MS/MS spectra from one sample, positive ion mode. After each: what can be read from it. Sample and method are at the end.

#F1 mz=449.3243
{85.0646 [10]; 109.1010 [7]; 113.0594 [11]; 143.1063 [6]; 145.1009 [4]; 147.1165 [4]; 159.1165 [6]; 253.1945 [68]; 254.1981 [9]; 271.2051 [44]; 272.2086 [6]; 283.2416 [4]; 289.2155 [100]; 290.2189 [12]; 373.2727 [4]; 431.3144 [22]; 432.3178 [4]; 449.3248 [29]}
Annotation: Likely formula C27H44O5 ([M+H]+, ion C27H45O5+). Class: Steroids and steroid derivatives. tR 5.4 min.
Peak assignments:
  85.0646 C5H9O+
  109.1010 C8H13+
  113.0594 C6H9O2+
  143.1063 C8H15O2+
  159.1165 C12H15+
  271.2051 C19H27O+
  283.2416 C21H31+
  289.2155 C19H29O2+
  373.2727 C24H37O3+
  431.3144 C27H43O4+
  449.3248 C27H45O5+ precursor

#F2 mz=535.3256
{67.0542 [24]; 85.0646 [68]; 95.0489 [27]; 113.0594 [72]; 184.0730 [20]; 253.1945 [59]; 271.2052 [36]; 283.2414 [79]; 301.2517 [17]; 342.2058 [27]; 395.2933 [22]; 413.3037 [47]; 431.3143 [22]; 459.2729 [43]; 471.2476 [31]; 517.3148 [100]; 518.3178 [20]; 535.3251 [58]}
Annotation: The ion is C30H47O8+. Class: Steroids and steroid derivatives. tR 5.4 min.
Peak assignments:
  67.0542 C5H7+
  85.0646 C5H9O+
  95.0489 C6H7O+
  113.0594 C6H9O2+
  184.0730 C9H12O4+•
  253.1945 C19H25+
  271.2052 C19H27O+
  283.2414 C21H31+
  301.2517 C21H33O+
  395.2933 C27H39O2+
  413.3037 C27H41O3+
  431.3143 C27H43O4+
  459.2729 C27H39O6+
  517.3148 C30H45O7+
  535.3251 C30H47O8+ precursor

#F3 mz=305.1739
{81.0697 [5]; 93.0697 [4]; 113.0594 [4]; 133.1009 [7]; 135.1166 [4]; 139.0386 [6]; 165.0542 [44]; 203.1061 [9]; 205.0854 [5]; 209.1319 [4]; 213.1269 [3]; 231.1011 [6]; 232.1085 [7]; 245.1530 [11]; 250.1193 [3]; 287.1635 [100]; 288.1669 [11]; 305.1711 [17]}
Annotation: Likely formula C18H24O4 ([M+H]+, ion C18H25O4+). tR 5.5 min.
Peak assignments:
  81.0697 C6H9+
  93.0697 C7H9+
  113.0594 C6H9O2+
  135.1166 C10H15+
  139.0386 C7H7O3+
  165.0542 C9H9O3+
  203.1061 C13H15O2+
  205.0854 C12H13O3+
  231.1011 C14H15O3+
  245.1530 C16H21O2+
  287.1635 C18H23O3+
  305.1711 C18H25O4+ precursor
Possible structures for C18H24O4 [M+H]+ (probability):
  solanapyrone E, COc1cc(C2C(C)C=CC3CCCCC32)oc(=O)c1CO: 6%
  prosolanapyrone II, CC=CC=CCCCCC=Cc1cc(OC)c(CO)c(=O)o1: 6%
  something else: 88%

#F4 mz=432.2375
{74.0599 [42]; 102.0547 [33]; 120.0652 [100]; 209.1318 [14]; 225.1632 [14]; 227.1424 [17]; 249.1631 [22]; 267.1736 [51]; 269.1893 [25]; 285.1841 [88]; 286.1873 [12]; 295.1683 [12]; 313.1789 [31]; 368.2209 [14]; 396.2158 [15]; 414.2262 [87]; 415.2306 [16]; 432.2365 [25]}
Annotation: Likely formula C24H33NO6 ([M+H]+, ion C24H34NO6+). tR 5.5 min.
Peak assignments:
  74.0599 C3H8NO+
  102.0547 C4H8NO2+
  120.0652 C4H10NO3+
  209.1318 C16H17+
  225.1632 C17H21+
  227.1424 C16H19O+
  249.1631 C19H21+
  267.1736 C19H23O+
  269.1893 C19H25O+
  285.1841 C19H25O2+
  295.1683 C20H23O2+
  313.1789 C20H25O3+
  368.2209 C23H30NO3+
  396.2158 C24H30NO4+
  414.2262 C24H32NO5+
  432.2365 C24H34NO6+ precursor

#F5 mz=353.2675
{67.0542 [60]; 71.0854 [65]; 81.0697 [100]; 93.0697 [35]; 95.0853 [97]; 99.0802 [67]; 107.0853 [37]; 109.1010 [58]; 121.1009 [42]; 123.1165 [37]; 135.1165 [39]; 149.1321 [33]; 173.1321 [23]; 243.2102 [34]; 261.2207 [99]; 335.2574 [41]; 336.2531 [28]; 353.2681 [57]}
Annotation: The ion is C21H37O4+. Class: Fatty Acyls. tR 5.5 min.
Peak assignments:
  67.0542 C5H7+
  71.0854 C5H11+
  81.0697 C6H9+
  93.0697 C7H9+
  95.0853 C7H11+
  99.0802 C6H11O+
  107.0853 C8H11+
  109.1010 C8H13+
  123.1165 C9H15+
  135.1165 C10H15+
  149.1321 C11H17+
  173.1321 C13H17+
  243.2102 C18H27+
  261.2207 C18H29O+
  335.2574 C21H35O3+
  353.2681 C21H37O4+ precursor

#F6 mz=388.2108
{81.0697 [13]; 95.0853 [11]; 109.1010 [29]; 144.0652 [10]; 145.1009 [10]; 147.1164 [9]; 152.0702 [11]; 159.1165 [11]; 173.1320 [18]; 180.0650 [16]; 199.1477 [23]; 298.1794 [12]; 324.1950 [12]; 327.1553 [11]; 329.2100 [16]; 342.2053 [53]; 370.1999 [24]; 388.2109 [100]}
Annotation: The ion is C22H30NO5+. tR 5.5 min.
Peak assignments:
  81.0697 C6H9+
  95.0853 C7H11+
  109.1010 C8H13+
  144.0652 C6H10NO3+
  145.1009 C11H13+
  152.0702 C8H10NO2+
  159.1165 C12H15+
  173.1320 C13H17+
  180.0650 C9H10NO3+
  199.1477 C15H19+
  298.1794 C19H24NO2+
  324.1950 C21H26NO2+
  329.2100 C21H29O3+
  342.2053 C21H28NO3+
  370.1999 C22H28NO4+
  388.2109 C22H30NO5+ precursor

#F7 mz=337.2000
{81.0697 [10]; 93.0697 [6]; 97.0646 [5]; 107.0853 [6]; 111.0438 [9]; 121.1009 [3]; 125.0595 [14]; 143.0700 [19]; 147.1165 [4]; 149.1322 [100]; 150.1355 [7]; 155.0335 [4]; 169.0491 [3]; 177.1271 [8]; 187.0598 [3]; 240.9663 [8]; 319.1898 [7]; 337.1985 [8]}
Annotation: Tentative composition C19H29O5+. tR 5.5 min.
Peak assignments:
  81.0697 C6H9+
  93.0697 C7H9+
  97.0646 C6H9O+
  107.0853 C8H11+
  111.0438 C6H7O2+
  125.0595 C7H9O2+
  143.0700 C7H11O3+
  149.1322 C11H17+
  155.0335 C7H7O4+
  177.1271 C12H17O+
  319.1898 C19H27O4+
  337.1985 C19H29O5+ precursor

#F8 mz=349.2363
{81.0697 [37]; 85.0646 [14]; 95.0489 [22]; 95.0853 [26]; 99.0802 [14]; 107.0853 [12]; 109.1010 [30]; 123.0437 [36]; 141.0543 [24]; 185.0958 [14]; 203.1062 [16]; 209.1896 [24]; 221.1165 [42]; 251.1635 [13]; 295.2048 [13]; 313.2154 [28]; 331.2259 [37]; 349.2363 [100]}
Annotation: Likely formula C21H32O4 ([M+H]+, ion C21H33O4+). Class: Prenol lipids. tR 5.5 min.
Peak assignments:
  81.0697 C6H9+
  85.0646 C5H9O+
  95.0489 C6H7O+
  95.0853 C7H11+
  99.0802 C6H11O+
  107.0853 C8H11+
  109.1010 C8H13+
  123.0437 C7H7O2+
  141.0543 C7H9O3+
  185.0958 C13H13O+
  203.1062 C13H15O2+
  209.1896 C14H25O+
  221.1165 C13H17O3+
  251.1635 C15H23O3+
  295.2048 C21H27O+
  313.2154 C21H29O2+
  331.2259 C21H31O3+
  349.2363 C21H33O4+ precursor

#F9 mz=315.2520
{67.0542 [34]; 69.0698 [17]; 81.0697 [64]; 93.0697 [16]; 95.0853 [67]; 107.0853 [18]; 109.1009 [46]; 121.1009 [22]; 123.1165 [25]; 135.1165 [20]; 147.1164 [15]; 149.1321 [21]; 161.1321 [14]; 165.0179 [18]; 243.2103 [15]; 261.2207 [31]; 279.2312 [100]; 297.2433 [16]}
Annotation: Likely formula C18H34O4 ([M+H]+, ion C18H35O4+). tR 5.5 min.
Peak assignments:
  67.0542 C5H7+
  69.0698 C5H9+
  81.0697 C6H9+
  93.0697 C7H9+
  95.0853 C7H11+
  107.0853 C8H11+
  109.1009 C8H13+
  123.1165 C9H15+
  135.1165 C10H15+
  149.1321 C11H17+
  161.1321 C12H17+
  243.2103 C18H27+
  261.2207 C18H29O+
  279.2312 C18H31O2+
Possible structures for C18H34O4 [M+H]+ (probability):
  18-hydroxy-(9,10)-epoxy-octadecanoate, O=C(O)CCCCCCCC1OC1CCCCCCCCO: 10%
  something else: 90%

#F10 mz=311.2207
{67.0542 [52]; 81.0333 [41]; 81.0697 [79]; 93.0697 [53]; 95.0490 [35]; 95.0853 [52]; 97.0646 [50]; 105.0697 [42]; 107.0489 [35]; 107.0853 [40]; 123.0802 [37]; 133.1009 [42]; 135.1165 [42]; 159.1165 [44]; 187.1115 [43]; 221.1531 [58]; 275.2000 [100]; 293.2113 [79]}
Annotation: The ion is C18H31O4+. tR 5.5 min.
Peak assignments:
  67.0542 C5H7+
  81.0333 C5H5O+
  81.0697 C6H9+
  93.0697 C7H9+
  95.0490 C6H7O+
  95.0853 C7H11+
  97.0646 C6H9O+
  105.0697 C8H9+
  107.0489 C7H7O+
  107.0853 C8H11+
  123.0802 C8H11O+
  135.1165 C10H15+
  159.1165 C12H15+
  221.1531 C14H21O2+
  275.2000 C18H27O2+
  293.2113 C18H29O3+

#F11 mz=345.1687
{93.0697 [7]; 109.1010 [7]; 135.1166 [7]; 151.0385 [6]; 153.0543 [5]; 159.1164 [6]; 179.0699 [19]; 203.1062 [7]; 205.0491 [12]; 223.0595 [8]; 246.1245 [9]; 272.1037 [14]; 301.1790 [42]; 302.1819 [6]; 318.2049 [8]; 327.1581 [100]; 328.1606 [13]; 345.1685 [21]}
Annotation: The ion is C20H25O5+. tR 5.6 min.
Peak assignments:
  93.0697 C7H9+
  109.1010 C8H13+
  135.1166 C10H15+
  151.0385 C8H7O3+
  153.0543 C8H9O3+
  159.1164 C12H15+
  179.0699 C10H11O3+
  203.1062 C13H15O2+
  205.0491 C11H9O4+
  223.0595 C11H11O5+
  272.1037 C16H16O4+•
  301.1790 C19H25O3+
  327.1581 C20H23O4+
  345.1685 C20H25O5+ precursor

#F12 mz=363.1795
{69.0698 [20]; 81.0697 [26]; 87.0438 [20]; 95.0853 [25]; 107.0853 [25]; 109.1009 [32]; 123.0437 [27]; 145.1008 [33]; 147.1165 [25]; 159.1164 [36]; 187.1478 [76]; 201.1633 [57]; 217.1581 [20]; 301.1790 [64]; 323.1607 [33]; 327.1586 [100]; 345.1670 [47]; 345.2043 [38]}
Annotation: Likely formula C20H26O6 ([M+H]+, ion C20H27O6+). tR 5.6 min.
Peak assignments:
  69.0698 C5H9+
  81.0697 C6H9+
  87.0438 C4H7O2+
  95.0853 C7H11+
  107.0853 C8H11+
  109.1009 C8H13+
  123.0437 C7H7O2+
  145.1008 C11H13+
  159.1164 C12H15+
  187.1478 C14H19+
  201.1633 C15H21+
  217.1581 C15H21O+
  301.1790 C19H25O3+
  327.1586 C20H23O4+

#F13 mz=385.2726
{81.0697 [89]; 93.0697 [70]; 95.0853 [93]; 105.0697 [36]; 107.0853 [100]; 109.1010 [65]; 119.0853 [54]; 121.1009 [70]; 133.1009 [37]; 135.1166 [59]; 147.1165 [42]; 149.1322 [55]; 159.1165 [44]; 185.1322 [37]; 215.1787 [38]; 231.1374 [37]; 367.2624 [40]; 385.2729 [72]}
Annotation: Putatively terpestacin (C25H38O4, [M+H-H2O]+): CC1=CCC2(C)C(=O)C(O)=C(C(C)CO)C2CC=C(C)C(O)CCC(C)=CCC1. Compound class: Organic oxygen compounds / Organooxygen compounds. tR 5.6 min.
Peak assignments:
  81.0697 C6H9+
  93.0697 C7H9+
  95.0853 C7H11+
  105.0697 C8H9+
  107.0853 C8H11+
  109.1010 C8H13+
  119.0853 C9H11+
  135.1166 C10H15+
  149.1322 C11H17+
  159.1165 C12H15+
  185.1322 C14H17+
  215.1787 C16H23+
  231.1374 C15H19O2+
  367.2624 C25H35O2+
  385.2729 C25H37O3+ precursor

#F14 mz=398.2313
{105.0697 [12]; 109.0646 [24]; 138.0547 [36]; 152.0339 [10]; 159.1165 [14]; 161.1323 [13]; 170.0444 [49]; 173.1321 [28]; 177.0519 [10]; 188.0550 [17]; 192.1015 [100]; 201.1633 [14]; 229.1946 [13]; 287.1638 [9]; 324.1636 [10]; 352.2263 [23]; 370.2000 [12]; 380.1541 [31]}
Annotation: The ion is C24H32NO4+. tR 5.6 min.
Peak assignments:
  105.0697 C8H9+
  109.0646 C7H9O+
  138.0547 C7H8NO2+
  152.0339 C7H6NO3+
  159.1165 C12H15+
  161.1323 C12H17+
  170.0444 C7H8NO4+
  173.1321 C13H17+
  192.1015 C11H14NO2+
  201.1633 C15H21+
  229.1946 C17H25+
  287.1638 C18H23O3+
  352.2263 C23H30NO2+
  370.2000 C22H28NO4+

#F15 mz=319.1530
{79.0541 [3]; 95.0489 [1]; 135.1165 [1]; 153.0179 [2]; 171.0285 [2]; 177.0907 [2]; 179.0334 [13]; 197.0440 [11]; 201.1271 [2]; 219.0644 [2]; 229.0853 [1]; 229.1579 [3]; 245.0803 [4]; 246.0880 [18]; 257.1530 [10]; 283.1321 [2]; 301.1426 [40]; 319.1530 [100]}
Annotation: Likely formula C18H22O5 ([M+H]+, ion C18H23O5+). tR 5.6 min.
Peak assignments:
  79.0541 C6H7+
  153.0179 C7H5O4+
  171.0285 C7H7O5+
  177.0907 C11H13O2+
  179.0334 C9H7O4+
  197.0440 C9H9O5+
  219.0644 C12H11O4+
  229.1579 C16H21O+
  245.0803 C14H13O4+
  246.0880 C14H14O4+•
  257.1530 C17H21O2+
  283.1321 C18H19O3+
  301.1426 C18H21O4+
  319.1530 C18H23O5+ precursor

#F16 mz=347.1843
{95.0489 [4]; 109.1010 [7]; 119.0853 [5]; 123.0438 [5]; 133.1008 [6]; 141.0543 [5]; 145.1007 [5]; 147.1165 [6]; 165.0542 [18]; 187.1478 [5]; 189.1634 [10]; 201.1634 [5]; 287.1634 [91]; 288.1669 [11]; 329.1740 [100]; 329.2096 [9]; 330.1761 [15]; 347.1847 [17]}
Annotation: Tentative composition C20H27O5+. tR 5.7 min.
Peak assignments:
  95.0489 C6H7O+
  109.1010 C8H13+
  119.0853 C9H11+
  123.0438 C7H7O2+
  141.0543 C7H9O3+
  145.1007 C11H13+
  165.0542 C9H9O3+
  187.1478 C14H19+
  189.1634 C14H21+
  201.1634 C15H21+
  287.1634 C18H23O3+
  329.1740 C20H25O4+
  347.1847 C20H27O5+ precursor

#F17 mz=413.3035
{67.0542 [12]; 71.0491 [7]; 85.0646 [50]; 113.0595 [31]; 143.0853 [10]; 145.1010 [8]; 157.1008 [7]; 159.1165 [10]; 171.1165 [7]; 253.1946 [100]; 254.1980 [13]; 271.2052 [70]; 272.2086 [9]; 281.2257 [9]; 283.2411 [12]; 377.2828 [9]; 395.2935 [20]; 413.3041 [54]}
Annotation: The ion is C27H41O3+. Class: Steroids and steroid derivatives. tR 5.7 min.
Peak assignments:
  67.0542 C5H7+
  71.0491 C4H7O+
  85.0646 C5H9O+
  113.0595 C6H9O2+
  143.0853 C11H11+
  145.1010 C11H13+
  157.1008 C12H13+
  159.1165 C12H15+
  171.1165 C13H15+
  253.1946 C19H25+
  271.2052 C19H27O+
  281.2257 C21H29+
  283.2411 C21H31+
  377.2828 C27H37O+
  395.2935 C27H39O2+
  413.3041 C27H41O3+ precursor

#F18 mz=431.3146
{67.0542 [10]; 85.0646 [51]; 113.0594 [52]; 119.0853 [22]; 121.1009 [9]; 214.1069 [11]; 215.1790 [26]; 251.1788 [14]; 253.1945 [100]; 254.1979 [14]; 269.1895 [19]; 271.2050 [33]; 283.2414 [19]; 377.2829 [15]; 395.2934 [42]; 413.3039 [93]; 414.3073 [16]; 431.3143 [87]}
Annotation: Tentative composition C27H43O4+. Class: Steroids and steroid derivatives. tR 5.7 min.
Peak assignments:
  67.0542 C5H7+
  85.0646 C5H9O+
  113.0594 C6H9O2+
  119.0853 C9H11+
  215.1790 C16H23+
  253.1945 C19H25+
  269.1895 C19H25O+
  271.2050 C19H27O+
  283.2414 C21H31+
  377.2829 C27H37O+
  395.2934 C27H39O2+
  413.3039 C27H41O3+
  431.3143 C27H43O4+ precursor

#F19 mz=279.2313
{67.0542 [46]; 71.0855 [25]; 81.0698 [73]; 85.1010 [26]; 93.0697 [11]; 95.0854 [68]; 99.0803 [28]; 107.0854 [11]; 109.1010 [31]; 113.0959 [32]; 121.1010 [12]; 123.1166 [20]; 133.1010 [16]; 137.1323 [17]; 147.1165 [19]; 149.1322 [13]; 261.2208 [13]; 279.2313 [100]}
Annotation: The ion is C18H31O2+. Class: Fatty Acyls. tR 5.7 min.
Peak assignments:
  67.0542 C5H7+
  71.0855 C5H11+
  81.0698 C6H9+
  85.1010 C6H13+
  93.0697 C7H9+
  95.0854 C7H11+
  99.0803 C6H11O+
  107.0854 C8H11+
  109.1010 C8H13+
  113.0959 C7H13O+
  123.1166 C9H15+
  137.1323 C10H17+
  149.1322 C11H17+
  261.2208 C18H29O+
  279.2313 C18H31O2+ precursor

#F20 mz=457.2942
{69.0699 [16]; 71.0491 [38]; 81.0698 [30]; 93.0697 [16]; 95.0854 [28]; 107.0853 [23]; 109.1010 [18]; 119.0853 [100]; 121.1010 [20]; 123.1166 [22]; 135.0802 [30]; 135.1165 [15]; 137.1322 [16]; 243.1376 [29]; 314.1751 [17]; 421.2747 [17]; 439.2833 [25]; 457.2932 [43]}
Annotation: The ion is C28H41O5+. tR 5.7 min.
Peak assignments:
  69.0699 C5H9+
  71.0491 C4H7O+
  81.0698 C6H9+
  93.0697 C7H9+
  95.0854 C7H11+
  107.0853 C8H11+
  109.1010 C8H13+
  119.0853 C9H11+
  123.1166 C9H15+
  135.0802 C9H11O+
  135.1165 C10H15+
  137.1322 C10H17+
  243.1376 C16H19O2+
  439.2833 C28H39O4+
  457.2932 C28H41O5+ precursor

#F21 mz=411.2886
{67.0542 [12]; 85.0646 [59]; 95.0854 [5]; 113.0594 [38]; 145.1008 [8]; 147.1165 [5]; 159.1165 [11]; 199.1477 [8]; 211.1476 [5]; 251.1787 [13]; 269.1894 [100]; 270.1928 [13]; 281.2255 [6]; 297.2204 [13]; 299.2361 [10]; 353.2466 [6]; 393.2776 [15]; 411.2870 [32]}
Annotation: The ion is C27H39O3+. Class: Steroids and steroid derivatives. tR 5.8 min.
Peak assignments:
  67.0542 C5H7+
  85.0646 C5H9O+
  95.0854 C7H11+
  113.0594 C6H9O2+
  145.1008 C11H13+
  159.1165 C12H15+
  199.1477 C15H19+
  211.1476 C16H19+
  251.1787 C19H23+
  269.1894 C19H25O+
  281.2255 C21H29+
  297.2204 C21H29O+
  299.2361 C21H31O+
  353.2466 C24H33O2+
  393.2776 C27H37O2+
  411.2870 C27H39O3+ precursor

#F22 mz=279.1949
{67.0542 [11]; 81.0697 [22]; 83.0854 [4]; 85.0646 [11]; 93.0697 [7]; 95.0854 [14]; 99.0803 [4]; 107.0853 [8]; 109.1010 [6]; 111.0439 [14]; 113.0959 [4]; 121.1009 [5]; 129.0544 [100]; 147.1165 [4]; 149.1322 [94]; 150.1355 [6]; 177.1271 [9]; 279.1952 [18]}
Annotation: The ion is C17H27O3+. tR 5.8 min.
Peak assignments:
  67.0542 C5H7+
  81.0697 C6H9+
  85.0646 C5H9O+
  93.0697 C7H9+
  95.0854 C7H11+
  99.0803 C6H11O+
  107.0853 C8H11+
  109.1010 C8H13+
  111.0439 C6H7O2+
  113.0959 C7H13O+
  129.0544 C6H9O3+
  149.1322 C11H17+
  177.1271 C12H17O+
  279.1952 C17H27O3+ precursor

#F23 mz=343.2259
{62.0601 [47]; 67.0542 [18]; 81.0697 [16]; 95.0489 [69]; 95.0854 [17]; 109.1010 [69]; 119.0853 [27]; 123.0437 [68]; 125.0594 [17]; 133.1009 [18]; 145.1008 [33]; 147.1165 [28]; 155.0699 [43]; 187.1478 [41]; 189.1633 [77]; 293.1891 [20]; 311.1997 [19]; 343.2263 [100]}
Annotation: The ion is C22H31O3+. tR 5.8 min.
Peak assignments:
  67.0542 C5H7+
  81.0697 C6H9+
  95.0489 C6H7O+
  95.0854 C7H11+
  109.1010 C8H13+
  119.0853 C9H11+
  123.0437 C7H7O2+
  125.0594 C7H9O2+
  145.1008 C11H13+
  155.0699 C8H11O3+
  187.1478 C14H19+
  189.1633 C14H21+
  293.1891 C21H25O+
  311.1997 C21H27O2+
  343.2263 C22H31O3+ precursor

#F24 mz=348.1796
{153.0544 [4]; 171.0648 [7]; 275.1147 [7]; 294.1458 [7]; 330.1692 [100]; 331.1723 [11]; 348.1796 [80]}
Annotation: Likely formula C19H25NO5 ([M+H]+, ion C19H26NO5+). tR 5.8 min.
Peak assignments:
  171.0648 C8H11O4+
  330.1692 C19H24NO4+
  348.1796 C19H26NO5+ precursor

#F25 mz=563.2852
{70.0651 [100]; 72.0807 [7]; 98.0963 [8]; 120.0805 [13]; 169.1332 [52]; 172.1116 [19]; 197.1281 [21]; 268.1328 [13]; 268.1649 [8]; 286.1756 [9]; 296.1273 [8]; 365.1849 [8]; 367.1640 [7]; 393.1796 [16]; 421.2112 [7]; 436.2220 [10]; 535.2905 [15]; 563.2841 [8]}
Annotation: Likely formula C31H38N4O6 ([M+H]+, ion C31H39N4O6+). Class: Peptidomimetics. tR 5.8 min.
Peak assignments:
  70.0651 C4H8N+
  72.0807 C4H10N+
  98.0963 C6H12N+
  120.0805 C8H10N+
  169.1332 C9H17N2O+
  172.1116 C12H14N+
  197.1281 C10H17N2O2+
  268.1328 C17H18NO2+
  268.1649 C13H22N3O3+
  286.1756 C13H24N3O4+
  296.1273 C18H18NO3+
  365.1849 C22H25N2O3+
  367.1640 C21H23N2O4+
  393.1796 C23H25N2O4+
  421.2112 C25H29N2O4+
  436.2220 C25H30N3O4+
  535.2905 C30H39N4O5+
  563.2841 C31H39N4O6+ precursor
Possible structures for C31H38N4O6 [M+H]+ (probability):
  CC1NC(=O)C(C(C)C)NC(=O)C2CCCN2C(=O)C(Cc2ccccc2)NC(=O)C(Cc2ccccc2)OC1=O (in silico): 19%
  something else: 81%

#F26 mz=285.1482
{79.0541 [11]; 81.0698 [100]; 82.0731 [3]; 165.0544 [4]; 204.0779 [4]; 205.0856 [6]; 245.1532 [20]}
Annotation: The ion is C18H21O3+. tR 5.8 min.
Peak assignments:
  79.0541 C6H7+
  81.0698 C6H9+
  205.0856 C12H13O3+

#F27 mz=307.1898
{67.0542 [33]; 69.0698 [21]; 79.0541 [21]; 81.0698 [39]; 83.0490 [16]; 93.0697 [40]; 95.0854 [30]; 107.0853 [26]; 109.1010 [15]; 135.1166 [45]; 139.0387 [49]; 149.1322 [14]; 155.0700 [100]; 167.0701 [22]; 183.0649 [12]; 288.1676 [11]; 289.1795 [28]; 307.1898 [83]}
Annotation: The ion is C18H27O4+. tR 5.8 min.
Peak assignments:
  67.0542 C5H7+
  69.0698 C5H9+
  79.0541 C6H7+
  81.0698 C6H9+
  83.0490 C5H7O+
  93.0697 C7H9+
  95.0854 C7H11+
  107.0853 C8H11+
  109.1010 C8H13+
  135.1166 C10H15+
  139.0387 C7H7O3+
  149.1322 C11H17+
  155.0700 C8H11O3+
  167.0701 C9H11O3+
  183.0649 C9H11O4+
  289.1795 C18H25O3+
  307.1898 C18H27O4+ precursor

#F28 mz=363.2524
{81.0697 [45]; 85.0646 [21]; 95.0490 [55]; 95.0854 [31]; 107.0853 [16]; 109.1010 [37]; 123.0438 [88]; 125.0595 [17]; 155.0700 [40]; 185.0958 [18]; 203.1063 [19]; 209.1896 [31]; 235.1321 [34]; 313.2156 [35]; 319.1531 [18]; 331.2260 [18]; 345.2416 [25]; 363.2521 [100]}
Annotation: The ion is C22H35O4+. Class: Prenol lipids. tR 5.8 min.
Peak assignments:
  81.0697 C6H9+
  85.0646 C5H9O+
  95.0490 C6H7O+
  95.0854 C7H11+
  107.0853 C8H11+
  109.1010 C8H13+
  123.0438 C7H7O2+
  125.0595 C7H9O2+
  155.0700 C8H11O3+
  185.0958 C13H13O+
  203.1063 C13H15O2+
  209.1896 C14H25O+
  235.1321 C14H19O3+
  313.2156 C21H29O2+
  331.2260 C21H31O3+
  345.2416 C22H33O3+
  363.2521 C22H35O4+ precursor

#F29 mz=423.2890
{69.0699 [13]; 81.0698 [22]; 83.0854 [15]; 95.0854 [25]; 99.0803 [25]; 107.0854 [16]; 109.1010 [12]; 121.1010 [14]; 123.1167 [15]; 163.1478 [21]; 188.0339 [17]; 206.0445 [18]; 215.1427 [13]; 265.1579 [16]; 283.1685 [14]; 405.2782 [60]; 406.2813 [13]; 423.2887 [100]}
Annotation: The ion is C28H39O3+. tR 5.9 min.
Peak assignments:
  69.0699 C5H9+
  81.0698 C6H9+
  83.0854 C6H11+
  95.0854 C7H11+
  99.0803 C6H11O+
  107.0854 C8H11+
  109.1010 C8H13+
  123.1167 C9H15+
  163.1478 C12H19+
  215.1427 C15H19O+
  265.1579 C19H21O+
  283.1685 C19H23O2+
  405.2782 C28H37O2+
  423.2887 C28H39O3+ precursor

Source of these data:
Source: Alternaria
Mass spectrometer: Q Exactive
Extract: ethyl acetate
Method: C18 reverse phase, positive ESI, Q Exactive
Time: 3 weeks
Material: fungal culture extract
Data set: Chemical and Genetic Fungal Diversity
